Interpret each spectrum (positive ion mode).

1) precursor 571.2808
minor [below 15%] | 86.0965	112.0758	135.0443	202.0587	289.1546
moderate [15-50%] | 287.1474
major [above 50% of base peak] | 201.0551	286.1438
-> Composition C34H39N2O6+; not identified further. Likely class: Benzodioxoles. Confidence 1.00. Observed at 277 s.
Assigned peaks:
  m/z 112.0758 C6H10NO+
  m/z 135.0443 C8H7O2+
  m/z 201.0551 C12H9O3+
  m/z 286.1438 C17H20NO3+

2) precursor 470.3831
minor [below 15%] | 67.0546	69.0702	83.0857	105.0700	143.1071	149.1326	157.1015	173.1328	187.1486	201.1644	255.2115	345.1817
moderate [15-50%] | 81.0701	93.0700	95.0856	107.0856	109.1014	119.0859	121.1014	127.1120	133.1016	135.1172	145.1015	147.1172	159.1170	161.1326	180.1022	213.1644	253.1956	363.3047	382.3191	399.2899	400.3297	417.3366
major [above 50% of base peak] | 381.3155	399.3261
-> Composition C27H52NO5+; not identified further. Likely class: Steroids and steroid derivatives. Confidence 1.00. Observed at 257 s.
Assigned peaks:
  m/z 67.0546 C5H7+
  m/z 69.0702 C5H9+
  m/z 81.0701 C6H9+
  m/z 83.0857 C6H11+
  m/z 93.0700 C7H9+
  m/z 95.0856 C7H11+
  m/z 105.0700 C8H9+
  m/z 107.0856 C8H11+
  m/z 109.1014 C8H13+
  m/z 119.0859 C9H11+
  m/z 121.1014 C9H13+
  m/z 127.1120 C8H15O+
  m/z 133.1016 C10H13+
  m/z 135.1172 C10H15+
  m/z 143.1071 C8H15O2+
  m/z 145.1015 C11H13+
  m/z 147.1172 C11H15+
  m/z 149.1326 C11H17+
  m/z 157.1015 C12H13+
  m/z 159.1170 C12H15+
  m/z 161.1326 C12H17+
  m/z 173.1328 C13H17+
  m/z 180.1022 C10H14NO2+
  m/z 187.1486 C14H19+
  m/z 201.1644 C15H21+
  m/z 213.1644 C16H21+
  m/z 253.1956 C19H25+
  m/z 255.2115 C19H27+
  m/z 381.3155 C27H41O+ (loss of H11NO4)
  m/z 399.3261 C27H43O2+ (loss of H9NO3)
  m/z 417.3366 C27H45O3+ (loss of 2 H2O + NH3)

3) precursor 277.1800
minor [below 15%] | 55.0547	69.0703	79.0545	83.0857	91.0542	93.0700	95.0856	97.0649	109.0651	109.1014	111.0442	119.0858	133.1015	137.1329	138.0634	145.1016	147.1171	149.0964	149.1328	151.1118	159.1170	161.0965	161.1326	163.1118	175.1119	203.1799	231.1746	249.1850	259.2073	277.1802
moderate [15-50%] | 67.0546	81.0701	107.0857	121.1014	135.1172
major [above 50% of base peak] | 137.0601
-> Composition C17H25O3+; not identified further. Confidence 1.00. Observed at 263 s.
Assigned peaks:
  m/z 55.0547 C4H7+
  m/z 67.0546 C5H7+
  m/z 69.0703 C5H9+
  m/z 79.0545 C6H7+
  m/z 81.0701 C6H9+
  m/z 83.0857 C6H11+
  m/z 93.0700 C7H9+
  m/z 95.0856 C7H11+
  m/z 107.0857 C8H11+
  m/z 109.0651 C7H9O+
  m/z 109.1014 C8H13+
  m/z 111.0442 C6H7O2+
  m/z 119.0858 C9H11+
  m/z 121.1014 C9H13+
  m/z 133.1015 C10H13+
  m/z 135.1172 C10H15+
  m/z 137.0601 C8H9O2+
  m/z 137.1329 C10H17+
  m/z 145.1016 C11H13+
  m/z 147.1171 C11H15+
  m/z 149.0964 C10H13O+
  m/z 149.1328 C11H17+
  m/z 159.1170 C12H15+
  m/z 161.0965 C11H13O+
  m/z 163.1118 C11H15O+
  m/z 175.1119 C12H15O+
  m/z 203.1799 C15H23+ (loss of C2H2O3)
  m/z 231.1746 C16H23O+ (loss of CH2O2)
  m/z 277.1802 C17H25O3+ (precursor)

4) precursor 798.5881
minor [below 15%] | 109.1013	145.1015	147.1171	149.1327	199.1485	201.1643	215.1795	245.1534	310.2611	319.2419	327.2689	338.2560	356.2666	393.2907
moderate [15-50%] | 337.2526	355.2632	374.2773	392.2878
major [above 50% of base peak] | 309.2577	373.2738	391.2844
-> Composition C48H80NO8+; not identified further. This ion alone may not settle the call. Confidence 0.96. Observed at 280 s.
Assigned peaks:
  m/z 145.1015 C11H13+
  m/z 149.1327 C11H17+
  m/z 215.1795 C16H23+
  m/z 309.2577 C23H33+
  m/z 319.2419 C24H31+
  m/z 337.2526 C24H33O+
  m/z 355.2632 C24H35O2+
  m/z 373.2738 C24H37O3+
  m/z 391.2844 C24H39O4+

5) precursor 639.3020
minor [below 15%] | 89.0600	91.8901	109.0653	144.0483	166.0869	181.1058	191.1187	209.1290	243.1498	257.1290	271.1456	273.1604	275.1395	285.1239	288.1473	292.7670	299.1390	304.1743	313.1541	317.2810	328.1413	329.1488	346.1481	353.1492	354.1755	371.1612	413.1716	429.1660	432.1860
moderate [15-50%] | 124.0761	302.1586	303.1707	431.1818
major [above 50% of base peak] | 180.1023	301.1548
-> Unassigned. Observed at 255 s.

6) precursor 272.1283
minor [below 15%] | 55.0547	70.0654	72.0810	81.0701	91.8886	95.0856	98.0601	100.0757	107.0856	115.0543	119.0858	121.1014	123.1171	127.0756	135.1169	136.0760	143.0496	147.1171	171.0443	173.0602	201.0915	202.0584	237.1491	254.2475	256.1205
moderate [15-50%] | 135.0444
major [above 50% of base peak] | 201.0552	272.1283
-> Tentative: Piperyline (C16H17NO3, [M+H]+), O=C(C=CC=Cc1ccc2c(c1)OCO2)N1CCCC1, or a close isomer. Compound class: Organoheterocyclic compounds > Benzodioxoles. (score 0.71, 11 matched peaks). Observed at 257 s.
Assigned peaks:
  m/z 98.0601 C5H8NO+
  m/z 115.0543 C9H7+
  m/z 135.0444 C8H7O2+
  m/z 136.0760 C8H10NO+
  m/z 143.0496 C10H7O+
  m/z 171.0443 C11H7O2+
  m/z 173.0602 C11H9O2+ (loss of C5H9NO)
  m/z 201.0552 C12H9O3+ (loss of C4H9N)
  m/z 272.1283 C16H18NO3+ (precursor)

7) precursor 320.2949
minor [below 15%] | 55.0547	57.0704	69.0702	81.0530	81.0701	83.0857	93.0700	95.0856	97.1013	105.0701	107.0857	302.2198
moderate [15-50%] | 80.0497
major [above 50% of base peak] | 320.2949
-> Likely formula C21H38NO ([M]+, ion C21H38NO+). Likely class: Pyridines and derivatives. Confidence 0.85. Observed at 255 s.
Candidates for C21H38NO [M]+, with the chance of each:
  16-pyridin-1-ium-1-ylhexadecan-1-ol, OCCCCCCCCCCCCCCCC[n+]1ccccc1 (0.16)
  other (0.84)
Assigned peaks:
  m/z 55.0547 C4H7+
  m/z 69.0702 C5H9+
  m/z 80.0497 C5H6N+
  m/z 83.0857 C6H11+
  m/z 97.1013 C7H13+
  m/z 320.2949 C21H38NO+ (precursor)

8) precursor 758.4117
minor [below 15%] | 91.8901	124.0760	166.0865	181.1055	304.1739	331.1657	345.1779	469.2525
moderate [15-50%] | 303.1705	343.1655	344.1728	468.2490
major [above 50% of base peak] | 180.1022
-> No confident match or formula. Observed at 258 s.

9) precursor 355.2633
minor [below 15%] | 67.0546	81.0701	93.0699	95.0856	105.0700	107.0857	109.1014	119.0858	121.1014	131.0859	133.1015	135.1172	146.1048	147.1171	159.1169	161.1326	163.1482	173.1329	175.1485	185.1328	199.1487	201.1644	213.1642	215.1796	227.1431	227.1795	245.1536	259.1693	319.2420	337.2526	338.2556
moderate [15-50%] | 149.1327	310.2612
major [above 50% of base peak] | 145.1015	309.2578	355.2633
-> Composition C24H35O2+; not identified further. Likely class: Steroids and steroid derivatives. Confidence 1.00. Observed at 278 s.
Assigned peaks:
  m/z 81.0701 C6H9+
  m/z 93.0699 C7H9+
  m/z 95.0856 C7H11+
  m/z 105.0700 C8H9+
  m/z 107.0857 C8H11+
  m/z 109.1014 C8H13+
  m/z 119.0858 C9H11+
  m/z 121.1014 C9H13+
  m/z 131.0859 C10H11+
  m/z 133.1015 C10H13+
  m/z 135.1172 C10H15+
  m/z 145.1015 C11H13+
  m/z 147.1171 C11H15+
  m/z 149.1327 C11H17+
  m/z 159.1169 C12H15+
  m/z 161.1326 C12H17+
  m/z 163.1482 C12H19+
  m/z 173.1329 C13H17+
  m/z 185.1328 C14H17+
  m/z 199.1487 C15H19+
  m/z 201.1644 C15H21+
  m/z 213.1642 C16H21+
  m/z 215.1796 C16H23+
  m/z 227.1795 C17H23+
  m/z 245.1536 C16H21O2+
  m/z 309.2578 C23H33+ (loss of CH2O2)
  m/z 319.2420 C24H31+ (loss of 2 H2O)
  m/z 337.2526 C24H33O+ (loss of H2O)
  m/z 355.2633 C24H35O2+ (precursor)

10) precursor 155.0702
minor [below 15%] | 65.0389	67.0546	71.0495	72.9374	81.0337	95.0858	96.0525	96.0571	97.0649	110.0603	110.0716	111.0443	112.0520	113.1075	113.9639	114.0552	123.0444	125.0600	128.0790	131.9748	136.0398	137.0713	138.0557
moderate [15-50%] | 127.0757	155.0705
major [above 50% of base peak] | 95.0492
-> Composition C8H11O3+; not identified further. Confidence 1.00. Observed at 266 s.
Assigned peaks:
  m/z 67.0546 C5H7+ (loss of C3H4O3)
  m/z 71.0495 C4H7O+ (loss of C4H4O2)
  m/z 95.0492 C6H7O+ (loss of C2H4O2)
  m/z 97.0649 C6H9O+ (loss of C2H2O2)
  m/z 123.0444 C7H7O2+ (loss of CH4O)
  m/z 125.0600 C7H9O2+ (loss of CH2O)
  m/z 127.0757 C7H11O2+ (loss of CO)
  m/z 155.0705 C8H11O3+ (precursor)

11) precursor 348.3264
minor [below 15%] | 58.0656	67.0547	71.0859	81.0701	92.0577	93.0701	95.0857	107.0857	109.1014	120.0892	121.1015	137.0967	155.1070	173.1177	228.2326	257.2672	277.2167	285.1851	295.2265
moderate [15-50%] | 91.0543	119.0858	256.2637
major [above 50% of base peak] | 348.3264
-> Composition C23H42NO+; not identified further. Likely class: Benzene and substituted derivatives. Confidence 0.99. Observed at 254 s.
Assigned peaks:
  m/z 58.0656 C3H8N+
  m/z 91.0543 C7H7+
  m/z 95.0857 C7H11+
  m/z 109.1014 C8H13+
  m/z 119.0858 C9H11+
  m/z 228.2326 C14H30NO+
  m/z 256.2637 C16H34NO+ (loss of C7H8)
  m/z 348.3264 C23H42NO+ (precursor)

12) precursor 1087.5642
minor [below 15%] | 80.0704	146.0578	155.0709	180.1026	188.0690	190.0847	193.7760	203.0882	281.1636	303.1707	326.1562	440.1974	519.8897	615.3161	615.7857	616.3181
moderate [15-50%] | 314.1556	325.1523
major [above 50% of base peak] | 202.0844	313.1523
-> No annotation. Observed at 268 s.

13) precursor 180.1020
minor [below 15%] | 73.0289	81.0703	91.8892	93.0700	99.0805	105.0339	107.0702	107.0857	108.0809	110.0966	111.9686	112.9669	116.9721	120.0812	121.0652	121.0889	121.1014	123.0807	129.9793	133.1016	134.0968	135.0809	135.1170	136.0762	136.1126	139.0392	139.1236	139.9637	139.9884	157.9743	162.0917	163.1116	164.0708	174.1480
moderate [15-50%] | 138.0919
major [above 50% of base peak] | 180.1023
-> Composition C10H14NO2+; not identified further. Confidence 1.00. Observed at 264 s.
Assigned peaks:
  m/z 73.0289 C3H5O2+
  m/z 81.0703 C6H9+ (loss of C4H5NO2)
  m/z 93.0700 C7H9+ (loss of C3H5NO2)
  m/z 99.0805 C6H11O+ (loss of C4H3NO)
  m/z 105.0339 C7H5O+ (loss of C3H9NO)
  m/z 107.0857 C8H11+ (loss of C2H3NO2)
  m/z 108.0809 C7H10N+ (loss of C3H4O2)
  m/z 110.0966 C7H12N+ (loss of C3H2O2)
  m/z 120.0812 C8H10N+ (loss of C2H4O2)
  m/z 121.0652 C8H9O+ (loss of C2H5NO)
  m/z 121.0889 C8H11N+•
  m/z 121.1014 C9H13+ (loss of CHNO2)
  m/z 123.0807 C8H11O+ (loss of C2H3NO)
  m/z 134.0968 C9H12N+ (loss of CH2O2)
  m/z 135.0809 C9H11O+ (loss of CH3NO)
  m/z 136.0762 C8H10NO+ (loss of C2H4O)
  m/z 136.1126 C9H14N+ (loss of CO2)
  m/z 138.0919 C8H12NO+ (loss of C2H2O)
  m/z 162.0917 C10H12NO+ (loss of H2O)
  m/z 164.0708 C9H10NO2+ (loss of CH4)
  m/z 180.1023 C10H14NO2+ (precursor)

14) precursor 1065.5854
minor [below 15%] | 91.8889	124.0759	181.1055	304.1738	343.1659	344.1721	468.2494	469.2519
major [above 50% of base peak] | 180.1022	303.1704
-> Unassigned. Observed at 268 s.

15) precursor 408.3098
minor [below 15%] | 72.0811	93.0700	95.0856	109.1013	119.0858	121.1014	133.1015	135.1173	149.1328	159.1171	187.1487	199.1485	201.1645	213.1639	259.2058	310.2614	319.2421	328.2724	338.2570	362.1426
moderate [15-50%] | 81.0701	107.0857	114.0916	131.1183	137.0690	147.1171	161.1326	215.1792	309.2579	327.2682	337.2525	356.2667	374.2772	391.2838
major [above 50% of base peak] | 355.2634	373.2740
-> Composition C24H42NO4+; not identified further. Likely class: Steroids and steroid derivatives. Confidence 1.00. Observed at 270 s.
Assigned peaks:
  m/z 81.0701 C6H9+
  m/z 93.0700 C7H9+
  m/z 95.0856 C7H11+
  m/z 107.0857 C8H11+
  m/z 109.1013 C8H13+
  m/z 119.0858 C9H11+
  m/z 121.1014 C9H13+
  m/z 133.1015 C10H13+
  m/z 135.1173 C10H15+
  m/z 147.1171 C11H15+
  m/z 149.1328 C11H17+
  m/z 159.1171 C12H15+
  m/z 161.1326 C12H17+
  m/z 187.1487 C14H19+
  m/z 199.1485 C15H19+
  m/z 201.1645 C15H21+
  m/z 213.1639 C16H21+
  m/z 215.1792 C16H23+
  m/z 259.2058 C18H27O+
  m/z 309.2579 C23H33+ (loss of CH9NO4)
  m/z 319.2421 C24H31+ (loss of H11NO4)
  m/z 327.2682 C23H35O+ (loss of CH7NO3)
  m/z 337.2525 C24H33O+ (loss of H9NO3)
  m/z 355.2634 C24H35O2+ (loss of 2 H2O + NH3)
  m/z 373.2740 C24H37O3+ (loss of H2O + NH3)
  m/z 391.2838 C24H39O4+ (loss of NH3)

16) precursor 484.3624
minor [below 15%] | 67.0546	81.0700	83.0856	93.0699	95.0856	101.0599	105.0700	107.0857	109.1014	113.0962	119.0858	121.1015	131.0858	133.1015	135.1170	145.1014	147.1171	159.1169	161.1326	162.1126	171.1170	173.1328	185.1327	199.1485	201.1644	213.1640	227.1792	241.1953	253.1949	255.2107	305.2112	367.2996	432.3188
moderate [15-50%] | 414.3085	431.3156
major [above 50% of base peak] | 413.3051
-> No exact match. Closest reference: trihydroxycholestanoic acid, CC(CCCC(C)C1CCC2C3C(O)CC4CC(O)CCC4(C)C3CC(O)C12C)C(=O)O ([M+NH4]+ 468.3684), shifted by +15.9949 (+O). Ion C27H50NO6+, neutral C27H46O6. Suggests an extra oxygen (hydroxylated or oxidized form). Treat the relationship as a lead only. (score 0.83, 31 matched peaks). Observed at 270 s.
Assigned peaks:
  m/z 81.0700 C6H9+
  m/z 93.0699 C7H9+
  m/z 95.0856 C7H11+
  m/z 105.0700 C8H9+
  m/z 107.0857 C8H11+
  m/z 109.1014 C8H13+
  m/z 113.0962 C7H13O+
  m/z 119.0858 C9H11+
  m/z 121.1015 C9H13+
  m/z 131.0858 C10H11+
  m/z 133.1015 C10H13+
  m/z 135.1170 C10H15+
  m/z 145.1014 C11H13+
  m/z 147.1171 C11H15+
  m/z 159.1169 C12H15+
  m/z 161.1326 C12H17+
  m/z 171.1170 C13H15+
  m/z 173.1328 C13H17+
  m/z 185.1327 C14H17+
  m/z 199.1485 C15H19+
  m/z 201.1644 C15H21+
  m/z 213.1640 C16H21+
  m/z 227.1792 C17H23+
  m/z 241.1953 C18H25+
  m/z 253.1949 C19H25+
  m/z 255.2107 C19H27+
  m/z 413.3051 C27H41O3+ (loss of H9NO3)
  m/z 431.3156 C27H43O4+ (loss of 2 H2O + NH3)

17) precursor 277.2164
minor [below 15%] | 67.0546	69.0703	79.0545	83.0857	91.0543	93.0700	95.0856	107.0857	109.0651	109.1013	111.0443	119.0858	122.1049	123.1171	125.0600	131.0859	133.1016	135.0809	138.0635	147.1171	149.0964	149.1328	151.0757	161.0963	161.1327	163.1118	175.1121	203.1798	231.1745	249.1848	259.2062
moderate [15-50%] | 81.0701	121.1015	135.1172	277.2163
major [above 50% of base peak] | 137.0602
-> Composition C18H29O2+; not identified further. Likely class: Fatty Acyls. Confidence 1.00. Observed at 261 s.
Assigned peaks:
  m/z 67.0546 C5H7+
  m/z 79.0545 C6H7+
  m/z 81.0701 C6H9+
  m/z 93.0700 C7H9+
  m/z 95.0856 C7H11+
  m/z 107.0857 C8H11+
  m/z 109.0651 C7H9O+
  m/z 109.1013 C8H13+
  m/z 111.0443 C6H7O2+
  m/z 121.1015 C9H13+
  m/z 133.1016 C10H13+
  m/z 135.1172 C10H15+
  m/z 137.0602 C8H9O2+
  m/z 147.1171 C11H15+
  m/z 161.0963 C11H13O+
  m/z 175.1121 C12H15O+
  m/z 203.1798 C15H23+ (loss of C3H6O2)
  m/z 231.1745 C16H23O+ (loss of C2H6O)
  m/z 277.2163 C18H29O2+ (precursor)

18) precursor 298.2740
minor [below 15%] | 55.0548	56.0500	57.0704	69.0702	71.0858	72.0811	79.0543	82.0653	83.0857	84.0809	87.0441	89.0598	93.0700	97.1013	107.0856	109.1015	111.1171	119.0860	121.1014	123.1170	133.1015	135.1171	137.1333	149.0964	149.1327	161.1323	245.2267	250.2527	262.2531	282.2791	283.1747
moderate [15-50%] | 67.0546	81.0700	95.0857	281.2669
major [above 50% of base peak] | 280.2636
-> Composition C18H36NO2+; not identified further. Confidence 0.99. Observed at 274 s.
Assigned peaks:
  m/z 55.0548 C4H7+
  m/z 56.0500 C3H6N+
  m/z 57.0704 C4H9+
  m/z 67.0546 C5H7+
  m/z 69.0702 C5H9+
  m/z 71.0858 C5H11+
  m/z 72.0811 C4H10N+
  m/z 79.0543 C6H7+
  m/z 81.0700 C6H9+
  m/z 82.0653 C5H8N+
  m/z 83.0857 C6H11+
  m/z 93.0700 C7H9+
  m/z 95.0857 C7H11+
  m/z 97.1013 C7H13+
  m/z 107.0856 C8H11+
  m/z 109.1015 C8H13+
  m/z 111.1171 C8H15+
  m/z 119.0860 C9H11+
  m/z 121.1014 C9H13+
  m/z 123.1170 C9H15+
  m/z 133.1015 C10H13+
  m/z 135.1171 C10H15+
  m/z 137.1333 C10H17+
  m/z 149.0964 C10H13O+
  m/z 161.1323 C12H17+
  m/z 245.2267 C18H29+ (loss of 2 H2O + NH3)
  m/z 250.2527 C17H32N+ (loss of CH4O2)
  m/z 262.2531 C18H32N+ (loss of 2 H2O)
  m/z 280.2636 C18H34NO+ (loss of H2O)

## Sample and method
Organism: Homo sapiens
Instrument: Q Exactive
Preparation in this study: Fecal samples analysed by untargeted LC-MS on a Q Exactive.
Material: feces
Clinical group: inflammatory bowel disease
Title: IBD Stool Samples Metabolomics
MassIVE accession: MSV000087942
